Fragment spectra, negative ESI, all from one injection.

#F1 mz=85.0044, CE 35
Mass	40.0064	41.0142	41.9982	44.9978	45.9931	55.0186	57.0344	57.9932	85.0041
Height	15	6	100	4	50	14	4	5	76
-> Composition C2HN2O2-; not identified further. Estimated probability 0.92. RT 3.8 min.
Peak assignments: 41.9982 CNO- (HNCO lost); 44.9978 CHO2- (CN2 lost); 57.9932 CNO2- (HCN lost); 85.0041 C2HN2O2- (precursor)

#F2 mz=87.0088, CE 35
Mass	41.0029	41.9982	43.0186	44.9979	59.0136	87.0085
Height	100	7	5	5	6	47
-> Composition C3H3O3-; not identified further. Estimated probability 1.00. RT 3.8 min.
Peak assignments: 41.0029 C2HO- (CH2O2 lost); 43.0186 C2H3O- (CO2 lost); 44.9979 CHO2- (C2H2O lost); 59.0136 C2H3O2- (CO lost); 87.0085 C3H3O3- (precursor)

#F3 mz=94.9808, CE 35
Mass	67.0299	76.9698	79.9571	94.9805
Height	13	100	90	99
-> Composition CH3O3S-; not identified further. Possibly formed in the source. Estimated probability 0.94. RT 3.9 min.
Peak assignments: 76.9698 CHO2S- (H2O lost); 94.9805 CH3O3S- (precursor)

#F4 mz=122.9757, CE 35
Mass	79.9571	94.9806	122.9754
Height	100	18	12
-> Ion C2H3O4S-, likely [M-H]- of C2H4O4S; structure open. Class: Organic sulfonic acids and derivatives. Estimated probability 1.00. RT 4.0 min.
Peak assignments: 94.9806 CH3O3S- (CO lost); 122.9754 C2H3O4S- (precursor)
Candidates for C2H4O4S [M-H]-, with the chance of each: 48% Sulfoacetaldehyde, O=CCS(=O)(=O)O; 4% oxirane-2-sulfonic acid, O=S(=O)(O)C1CO1; 48% something else

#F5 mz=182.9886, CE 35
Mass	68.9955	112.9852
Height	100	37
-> No confident match or formula. RT 3.9 min.

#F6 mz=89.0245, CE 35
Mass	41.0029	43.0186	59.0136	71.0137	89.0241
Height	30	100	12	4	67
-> Composition C3H5O3-; not identified further. Estimated probability 1.00. RT 3.9 min.
Peak assignments: 41.0029 C2HO- (CH4O2 lost); 43.0186 C2H3O- (CH2O2 lost); 59.0136 C2H3O2- (CH2O lost); 71.0137 C3H3O2- (H2O lost); 89.0241 C3H5O3- (precursor)

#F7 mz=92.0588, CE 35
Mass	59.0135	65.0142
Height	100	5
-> Not annotated. RT 3.9 min.

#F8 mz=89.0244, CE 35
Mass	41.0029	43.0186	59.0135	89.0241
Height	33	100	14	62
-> Composition C3H5O3-; not identified further. Estimated probability 1.00. RT 3.8 min.
Peak assignments: 41.0029 C2HO- (CH4O2 lost); 43.0186 C2H3O- (CH2O2 lost); 59.0135 C2H3O2- (CH2O lost); 89.0241 C3H5O3- (precursor)

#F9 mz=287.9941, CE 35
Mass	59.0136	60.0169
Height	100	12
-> No annotation. RT 3.9 min.

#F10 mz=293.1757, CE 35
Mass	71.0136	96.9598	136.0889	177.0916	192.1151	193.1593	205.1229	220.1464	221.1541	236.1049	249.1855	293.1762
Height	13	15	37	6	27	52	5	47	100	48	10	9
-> Formula only (level 4): ion C17H25O4-; adduct uncertain. RT 3.9 min.
Peak assignments: 71.0136 C3H3O2-; 136.0889 C9H12O-•; 177.0916 C11H13O2-; 192.1151 C12H16O2-•; 193.1593 C13H21O-; 205.1229 C13H17O2- (C4H8O2 lost); 220.1464 C14H20O2-•; 221.1541 C14H21O2- (C3H4O2 lost); 236.1049 C13H16O4-•; 249.1855 C16H25O2- (CO2 lost); 293.1762 C17H25O4- (precursor)

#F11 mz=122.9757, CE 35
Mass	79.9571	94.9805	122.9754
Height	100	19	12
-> Ion C2H3O4S-, likely [M-H]- of C2H4O4S; structure open. Class: Organic sulfonic acids and derivatives. Estimated probability 1.00. RT 3.9 min.
Peak assignments: 94.9805 CH3O3S- (CO lost); 122.9754 C2H3O4S- (precursor)
Candidates for C2H4O4S [M-H]-, with the chance of each: 48% Sulfoacetaldehyde, O=CCS(=O)(=O)O; 4% oxirane-2-sulfonic acid, O=S(=O)(O)C1CO1; 48% something else

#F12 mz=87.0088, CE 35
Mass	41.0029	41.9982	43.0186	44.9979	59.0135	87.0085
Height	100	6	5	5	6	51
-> Composition C3H3O3-; not identified further. Estimated probability 1.00. RT 3.9 min.
Peak assignments: 41.0029 C2HO- (CH2O2 lost); 43.0186 C2H3O- (CO2 lost); 44.9979 CHO2- (C2H2O lost); 59.0135 C2H3O2- (CO lost); 87.0085 C3H3O3- (precursor)

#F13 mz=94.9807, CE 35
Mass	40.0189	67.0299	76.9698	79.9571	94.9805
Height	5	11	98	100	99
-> Composition CH3O3S-; not identified further. Possibly formed in the source. Estimated probability 0.94. RT 4.0 min.
Peak assignments: 76.9698 CHO2S- (H2O lost); 94.9805 CH3O3S- (precursor)

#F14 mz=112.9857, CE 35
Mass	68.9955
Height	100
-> Ion C2F3O2-, likely [M-H]- of C2HF3O2; structure open. Class: Carboxylic acids and derivatives. Estimated probability 0.99. RT 4.0 min.
Peak assignments: 68.9955 CF3- (CO2 lost)
Candidates for C2HF3O2 [M-H]-, with the chance of each: 52% Trifluoroacetic acid, O=C(O)C(F)(F)F; 48% something else

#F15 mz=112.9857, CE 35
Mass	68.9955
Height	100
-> Ion C2F3O2-, likely [M-H]- of C2HF3O2; structure open. Class: Carboxylic acids and derivatives. Estimated probability 0.99. RT 3.9 min.
Peak assignments: 68.9955 CF3- (CO2 lost)
Candidates for C2HF3O2 [M-H]-, with the chance of each: 52% Trifluoroacetic acid, O=C(O)C(F)(F)F; 48% something else

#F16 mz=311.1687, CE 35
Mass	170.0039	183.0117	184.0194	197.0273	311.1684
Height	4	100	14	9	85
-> Ion C17H27O3S-, likely [M-H]- of C17H28O3S; structure open. Class: Benzene and substituted derivatives. Estimated probability 0.99. RT 3.9 min.
Peak assignments: 183.0117 C8H7O3S-; 184.0194 C8H8O3S-•; 197.0273 C9H9O3S-; 311.1684 C17H27O3S- (precursor)
Candidates for C17H28O3S [M-H]-, with the chance of each: 13% 4-undecan-3-ylbenzenesulfonic acid, CCCCCCCCC(CC)c1ccc(S(=O)(=O)O)cc1; 11% 4-undecan-6-ylbenzenesulfonic acid, CCCCCC(CCCCC)c1ccc(S(=O)(=O)O)cc1; 7% C11-LAS, CCCCCCC(CCCC)c1ccc(S(=O)(=O)O)cc1; 7% 4-undecan-2-ylbenzenesulfonic acid, CCCCCCCCCC(C)c1ccc(S(=O)(=O)O)cc1; 62% something else

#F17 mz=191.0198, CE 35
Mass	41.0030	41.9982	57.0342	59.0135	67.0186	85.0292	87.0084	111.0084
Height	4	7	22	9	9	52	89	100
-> C6H8O7, seen as [M-H]-. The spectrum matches Citric acid, O=C(O)CC(O)(CC(=O)O)C(=O)O (MSI level 2). (Carboxylic acids and derivatives). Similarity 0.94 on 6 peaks. RT 3.9 min.
Peak assignments: 57.0342 C3H5O-; 59.0135 C2H3O2- acetate or sugar cross-ring ion; 67.0186 C4H3O-; 85.0292 C4H5O2-; 87.0084 C3H3O3-; 111.0084 C5H3O3- (CH4O4 lost)

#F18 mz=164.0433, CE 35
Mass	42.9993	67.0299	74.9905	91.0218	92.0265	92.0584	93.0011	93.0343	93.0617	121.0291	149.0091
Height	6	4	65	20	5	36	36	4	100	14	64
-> Unassigned. RT 4.0 min.

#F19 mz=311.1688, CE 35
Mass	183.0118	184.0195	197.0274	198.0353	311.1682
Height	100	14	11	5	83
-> Ion C17H27O3S-, likely [M-H]- of C17H28O3S; structure open. Class: Benzene and substituted derivatives. Estimated probability 0.99. RT 3.9 min.
Peak assignments: 183.0118 C8H7O3S-; 184.0195 C8H8O3S-•; 197.0274 C9H9O3S-; 311.1682 C17H27O3S- (precursor)
Candidates for C17H28O3S [M-H]-, with the chance of each: 13% 4-undecan-3-ylbenzenesulfonic acid, CCCCCCCCC(CC)c1ccc(S(=O)(=O)O)cc1; 11% 4-undecan-6-ylbenzenesulfonic acid, CCCCCC(CCCCC)c1ccc(S(=O)(=O)O)cc1; 7% C11-LAS, CCCCCCC(CCCC)c1ccc(S(=O)(=O)O)cc1; 7% 4-undecan-2-ylbenzenesulfonic acid, CCCCCCCCCC(C)c1ccc(S(=O)(=O)O)cc1; 62% something else

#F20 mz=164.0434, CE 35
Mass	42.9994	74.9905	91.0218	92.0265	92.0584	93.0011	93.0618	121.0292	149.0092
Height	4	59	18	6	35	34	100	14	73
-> No annotation. RT 3.9 min.

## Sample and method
Source: Homo sapiens
Mass spectrometer: Thermo Orbitrap Fusion Lumos Tribrid
Preparation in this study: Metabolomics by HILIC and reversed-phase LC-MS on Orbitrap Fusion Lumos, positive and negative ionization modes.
Material: CAR-T cells
Method: HILIC negative mode
Treatment: rapamycin (mTOR inhibitor)
Health: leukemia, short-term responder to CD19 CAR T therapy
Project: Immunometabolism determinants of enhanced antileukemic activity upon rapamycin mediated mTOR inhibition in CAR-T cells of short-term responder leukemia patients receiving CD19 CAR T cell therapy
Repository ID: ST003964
